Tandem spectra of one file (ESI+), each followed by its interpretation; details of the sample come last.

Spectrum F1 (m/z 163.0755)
91.0572 [22]  105.0351 [397] [C7H5O+ (loss of C3H6O)]  106.0423 [21]  163.0764 [999] [C10H11O2+ (precursor)]
Best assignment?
The ion is C10H11O2+. May be an in-source fragment. tR 238 s.

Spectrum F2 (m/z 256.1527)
105.0347 [191] [C7H5O+]  163.0745 [999] [C10H11O2+ (loss of C3H11NO2)]  164.0798 [60]  197.0141 [38]  215.0196 [29]  239.0805 [27]  239.1277 [291] [C13H19O4+ (loss of NH3)]  240.1260 [30]
Identity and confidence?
Ion C13H22NO4+, likely [M+NH4]+ of C13H18O4; structure open. Class: Benzene and substituted derivatives. tR 241 s.
Possible structures for C13H18O4 [M+NH4]+ (probability): 0.28 1-(2-hydroxypropoxy)propan-2-yl benzoate, CC(O)COCC(C)OC(=O)c1ccccc1 | 0.09 1-(1-hydroxypropan-2-yloxy)propan-2-yl benzoate, CC(CO)OCC(C)OC(=O)c1ccccc1 | 0.07 2-(2-hydroxypropoxy)propyl benzoate, CC(O)COC(C)COC(=O)c1ccccc1 | 0.03 2-(1-hydroxypropan-2-yloxy)propyl benzoate, CC(CO)OC(C)COC(=O)c1ccccc1 | 0.53 something else

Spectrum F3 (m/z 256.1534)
105.0349 [105] [C7H5O+]  163.0747 [999] [C10H11O2+ (loss of C3H11NO2)]  164.0799 [135]  239.0659 [27]  239.1266 [282] [C13H19O4+ (loss of NH3)]  240.1343 [52]
Annotation?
Ion C13H22NO4+, likely [M+NH4]+ of C13H18O4; structure open. Class: Benzene and substituted derivatives. tR 243 s.

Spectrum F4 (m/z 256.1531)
105.0320 [118] [C7H5O+]  117.0903 [198] [C6H13O2+]  160.9929 [27]  163.0754 [999] [C10H11O2+ (loss of C3H11NO2)]  164.0803 [110]  197.0083 [83]  215.0206 [61]  239.1272 [496] [C13H19O4+ (loss of NH3)]  240.1256 [58] [C12H18NO4+ (loss of CH4)]  240.1982 [28]
Which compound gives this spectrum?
Ion C13H22NO4+, likely [M+NH4]+ of C13H18O4; structure open. Class: Benzene and substituted derivatives. tR 246 s.

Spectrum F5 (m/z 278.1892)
91.0541 [28] [C7H7+]  105.0690 [41] [C8H9+]  117.0707 [48] [C9H9+]  118.0728 [6]  129.0732 [9]  152.0586 [7]  155.0842 [16] [C12H11+]  178.0793 [27]  179.0514 [7]  179.0806 [15]
189.0783 [5]  191.0845 [58] [C15H11+ (loss of C5H13N)]  192.0932 [10]  203.0798 [18]  204.0974 [22]  205.1021 [30] [C16H13+ (loss of C4H11N)]  217.0987 [10]  218.1067 [32]  219.1047 [5]  231.1206 [7]
233.1305 [168] [C18H17+ (loss of C2H7N)]  234.1370 [44]  278.1894 [999] [C20H24N+ (precursor)]
Which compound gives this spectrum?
The ion is C20H24N+. Class: Dibenzocycloheptenes. tR 246 s.

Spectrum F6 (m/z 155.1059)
83.0489 [58] [C5H7O+ (loss of C4H8O)]  93.0687 [49] [C7H9+ (loss of C2H6O2)]  95.0166 [41]  95.0456 [41]  95.0839 [77] [C7H11+ (loss of C2H4O2)]  99.0471 [44]  108.9942 [42]  109.1009 [999] [C8H13+ (loss of CH2O2)]  110.1007 [63]  119.0703 [49]
132.9791 [30]  134.1409 [30]  137.0975 [299] [C9H13O+ (loss of H2O)]  137.1574 [22]  138.1042 [62]  155.1053 [419] [C9H15O2+ (precursor)]
What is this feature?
Ion C9H15O2+, likely [M+H]+ of C9H14O2; structure open. tR 259 s.
Possible structures for C9H14O2 [M+H]+ (probability): 0.43 2-nonen-4-olide, CCCCCC1C=CC(=O)O1 | 0.05 2-butan-2-yl-2,3-dihydropyran-6-one, CCC(C)C1CC=CC(=O)O1 | 0.03 2-butyl-3-methyl-2H-furan-5-one, CCCCC1OC(=O)C=C1C | 0.49 something else

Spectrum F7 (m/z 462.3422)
97.0281 [55] [C5H5O2+]  111.0841 [22]  144.0695 [95]  162.0768 [126] [C6H12NO4+]  163.0774 [36]  169.0815 [24]  170.0754 [28]  171.0350 [26]  233.0774 [55]  235.0792 [28] [C9H15O7+]
246.1463 [27]  247.0679 [29]  247.0910 [27]  261.1099 [25]  267.1695 [30]  287.2847 [27]  288.2189 [66] [C15H30NO4+]  330.2001 [22]  332.1374 [22]  332.2002 [57]
345.2091 [25]  351.1308 [29]  378.2964 [35]  426.2722 [37]  426.3323 [69]  427.3083 [50] [C24H43O6+ (loss of H2O + NH3)]  427.3368 [50]  444.1814 [34]  444.2348 [28]  444.2525 [34]
444.3323 [387] [C24H46NO6+ (loss of H2O)]  445.3368 [110]  446.3438 [58]  460.2629 [55]  460.3304 [41]  462.3392 [999] [C24H48NO7+ (precursor)]
Best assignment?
The ion is C24H48NO7+. tR 268 s.

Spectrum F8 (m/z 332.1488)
82.0401 [61]  105.0375 [69]  121.1042 [62]  125.0319 [40]  132.0821 [36]  137.1344 [44]  149.0612 [999] [C9H9O2+]  150.0658 [35]  157.1044 [46]  157.1331 [38]
159.1262 [46]  163.0749 [35]  163.1474 [42] [C12H19+]  165.0538 [32]  165.0697 [35]  167.0596 [49]  177.0317 [58]  189.1631 [33]  213.1280 [41] [C15H17O+]  215.1878 [46]
226.2250 [36]  236.1337 [42]  245.2073 [34]  265.0899 [34]  267.2065 [49]  285.2078 [33]  294.2122 [55]  295.1763 [44]  298.1656 [35]  313.1545 [44]
315.1219 [63] [C18H19O5+ (loss of NH3)]  315.1962 [53]  316.0805 [40]  330.2089 [36]  330.2412 [44]  330.3017 [42]
Best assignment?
The ion is C18H22NO5+. tR 269 s.

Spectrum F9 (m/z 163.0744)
105.0327 [491] [C7H5O+ (loss of C3H6O)]  107.0679 [51]  117.0661 [88]  163.0764 [999] [C10H11O2+ (precursor)]
What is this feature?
The ion is C10H11O2+. May be an in-source fragment. tR 271 s.

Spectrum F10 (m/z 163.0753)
91.0760 [96]  105.0339 [367] [C7H5O+ (loss of C3H6O)]  121.0316 [78]  147.0366 [93]  163.0742 [999] [C10H11O2+ (precursor)]
What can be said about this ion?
The ion is C10H11O2+. May be an in-source fragment. tR 285 s.

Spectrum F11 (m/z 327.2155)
95.0887 [134]  97.1054 [128]  107.0485 [116] [C7H7O+]  107.0881 [124]  124.0829 [112]  126.0739 [100]  135.1172 [164] [C10H15+]  159.0865 [120]  163.0872 [181]  169.1036 [150]
171.1134 [118]  175.1151 [126]  179.1040 [99]  181.1026 [118]  184.1416 [99]  195.0801 [128]  200.1120 [128]  205.0938 [116]  216.1798 [108]  229.1531 [108]
247.2416 [99]  248.2190 [102]  255.1812 [99]  263.2028 [244] [C17H27O2+ (loss of CH2O2 + H2O)]  266.0537 [108]  273.1839 [680] [C18H25O2+ (loss of 3 H2O)]  274.1931 [136]  291.1971 [999] [C18H27O3+ (loss of 2 H2O)]  292.2004 [392]  299.2295 [108]
309.2038 [319] [C18H29O4+ (loss of H2O)]  310.3000 [136]  311.2255 [183]  325.1831 [201]  325.2327 [114]  327.2166 [254] [C18H31O5+ (precursor)]
What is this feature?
The ion is C18H31O5+. tR 288 s.

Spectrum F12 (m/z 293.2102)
93.0567 [30]  95.0534 [49]  95.0861 [48] [C7H11+]  97.0681 [31]  99.0845 [69]  133.1049 [40]  135.1183 [56] [C10H15+]  139.0962 [34]  151.1096 [47]  159.1158 [77] [C12H15+]
161.0980 [180] [C11H13O+]  162.0975 [43]  163.1078 [67]  163.1543 [33]  165.0859 [37]  169.1247 [33]  170.1116 [30]  173.1330 [40] [C13H17+]  177.1270 [257] [C12H17O+]  178.1338 [33]
187.1115 [30]  189.1145 [95]  191.1388 [61]  219.1735 [29] [C15H23O+ (loss of C3H6O2)]  223.1311 [88] [C13H19O3+ (loss of C5H10)]  223.1444 [77]  227.1651 [33] [C13H23O3+ (loss of C5H6)]  257.1953 [83]  275.2000 [448] [C18H27O2+ (loss of H2O)]  276.1788 [37]
276.2159 [37]  276.2356 [41]  277.2104 [107]  291.1179 [34]  291.1994 [31]  293.2100 [999] [C18H29O3+ (precursor)]
Which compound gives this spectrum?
The ion is C18H29O3+. tR 290 s.
Possible structures for C18H28O3 [M+H]+ (probability): 0.15 FA 18:4+1O, CCC=CCC1C(=O)C=CC1CCCCCCCC(=O)O | 0.85 something else

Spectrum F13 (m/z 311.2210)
93.0705 [46] [C7H9+]  95.0878 [52]  99.0814 [196] [C6H11O+]  105.0726 [71]  111.0465 [49]  111.0789 [51] [C7H11O+]  119.0899 [57]  121.1003 [54] [C9H13+]  133.1038 [284]  135.1205 [113]
137.1342 [124] [C10H17+]  149.0596 [147] [C9H9O2+]  157.0849 [65] [C8H13O3+]  159.1068 [55]  161.0988 [91]  163.1047 [113]  175.0950 [375] [C8H15O4+]  176.1038 [61]  177.1279 [260] [C12H17O+]  181.1238 [108] [C11H17O2+]
182.1301 [47]  187.1144 [60]  189.1206 [56]  195.1418 [58]  229.2002 [82]  247.2052 [197] [C17H27O+ (loss of CH2O2 + H2O)]  248.2088 [57]  257.1935 [223]  275.2030 [999] [C18H27O2+ (loss of 2 H2O)]  276.2010 [227]
293.1483 [46]  293.2100 [660] [C18H29O3+ (loss of H2O)]  294.2087 [131]  295.2202 [74]  309.2015 [118]  311.2236 [138] [C18H31O4+ (precursor)]
Which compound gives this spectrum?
The ion is C18H31O4+. tR 296 s.

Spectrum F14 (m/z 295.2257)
91.0545 [56] [C7H7+]  95.0239 [52]  95.0858 [70] [C7H11+]  97.0583 [67]  99.0804 [235] [C6H11O+]  100.0846 [55]  105.0722 [60]  107.0887 [130]  109.0963 [115]  121.1008 [62] [C9H13+]
125.0975 [69] [C8H13O+]  145.0950 [88]  151.1101 [268] [C10H15O+]  163.0869 [52]  164.1097 [89]  178.1181 [52]  179.1061 [84] [C11H15O2+]  179.1413 [181] [C12H19O+]  189.0486 [60]  189.1168 [160]
191.1578 [49]  197.1760 [62]  215.1803 [58] [C16H23+ (loss of C2H8O3)]  221.1584 [72]  249.2217 [57] [C17H29O+ (loss of CH2O2)]  251.1513 [61]  259.2028 [125]  260.2126 [94]  275.1935 [61]  277.2138 [999] [C18H29O2+ (loss of H2O)]
278.2011 [115]  278.2272 [110]  279.2040 [64]  279.2301 [88]  293.2102 [70]  295.2247 [286] [C18H31O3+ (precursor)]
Identity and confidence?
The ion is C18H31O3+. Class: Fatty Acyls. tR 299 s.

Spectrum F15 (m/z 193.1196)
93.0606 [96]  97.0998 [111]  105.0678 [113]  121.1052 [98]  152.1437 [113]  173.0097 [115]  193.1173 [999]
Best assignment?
No annotation. tR 303 s.

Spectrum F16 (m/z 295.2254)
79.0381 [82] [C2H7O3+]  93.0683 [79] [C7H9+]  94.0443 [68]  99.0791 [146] [C6H11O+]  109.0989 [188]  110.0956 [99]  119.0844 [135] [C9H11+]  121.0771 [70]  122.0999 [100]  123.1213 [125]
125.0905 [94]  133.1002 [110] [C10H13+]  135.1179 [68] [C10H15+]  138.1005 [83]  139.0773 [72]  151.1102 [197] [C10H15O+]  157.0831 [97]  161.0950 [91] [C11H13O+]  161.1331 [217] [C12H17+]  163.1135 [139] [C11H15O+]
164.1018 [71]  167.1381 [80]  171.1083 [81]  177.1295 [115]  179.1410 [82]  189.1107 [171]  196.0841 [72]  199.1534 [107]  259.2116 [365]  276.1727 [69]
276.2084 [108]  277.2155 [999] [C18H29O2+ (loss of H2O)]  278.2224 [321]  279.2144 [146]  293.2124 [217]  295.2280 [429] [C18H31O3+ (precursor)]
What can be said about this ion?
The ion is C18H31O3+. tR 304 s.

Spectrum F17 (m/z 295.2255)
93.0715 [107] [C7H9+]  95.0507 [54] [C6H7O+]  95.0828 [72]  97.1023 [101] [C7H13+]  99.0585 [59]  105.0715 [61] [C8H9+]  107.0513 [62]  113.0972 [61] [C7H13O+]  121.1059 [109]  123.1210 [64]
125.0985 [66]  135.1169 [55] [C10H15+]  151.0973 [113]  159.1145 [63]  161.1338 [83] [C12H17+]  163.1106 [216] [C11H15O+]  165.1284 [55] [C11H17O+]  167.1082 [71] [C10H15O2+]  175.0932 [67]  175.1368 [66]
175.1548 [91]  189.1086 [318]  193.1549 [77]  195.1316 [88]  221.1531 [65] [C14H21O2+ (loss of C4H10O)]  241.1909 [85]  259.1717 [83]  259.2048 [128] [C18H27O+ (loss of 2 H2O)]  260.2086 [82]  275.1945 [78]
276.2114 [98]  277.2143 [999] [C18H29O2+ (loss of H2O)]  278.2104 [160]  279.2302 [193]  293.2122 [205]  295.2254 [632] [C18H31O3+ (precursor)]
What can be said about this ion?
The ion is C18H31O3+. tR 307 s.

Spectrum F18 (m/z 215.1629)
91.0499 [31]  95.0871 [199] [C7H11+]  97.0993 [59]  109.0660 [38]  113.0996 [61]  115.0506 [28]  117.0741 [32]  119.0885 [60]  121.1062 [38]  133.0785 [32]
133.1005 [145] [C10H13+ (loss of C2H10O3)]  135.1191 [92]  137.1328 [115] [C10H17+ (loss of C2H6O3)]  138.1246 [67]  161.1288 [309]  162.1081 [23]  162.1375 [91]  169.1594 [28]  173.1606 [32]  179.0810 [51]
179.1440 [259] [C12H19O+ (loss of 2 H2O)]  180.1289 [47]  180.1457 [57]  183.0924 [31]  197.1555 [999] [C12H21O2+ (loss of H2O)]  198.0585 [32]  198.1267 [31]  198.1616 [74]  199.1265 [27]  199.1713 [42]
199.2097 [42]
Annotation?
Ion C12H23O3+, likely [M+H]+ of C12H22O3; structure open. tR 309 s.

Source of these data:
Sample origin: Homo sapiens
MS platform: maXis
Preparation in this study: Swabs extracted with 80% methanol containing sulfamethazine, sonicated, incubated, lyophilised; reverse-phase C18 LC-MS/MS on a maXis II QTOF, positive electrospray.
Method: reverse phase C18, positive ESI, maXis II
Extract: 80% methanol
Clinical group: deceased
Material: skin swab
Treatment: decomposition of donor body outdoors
Dataset: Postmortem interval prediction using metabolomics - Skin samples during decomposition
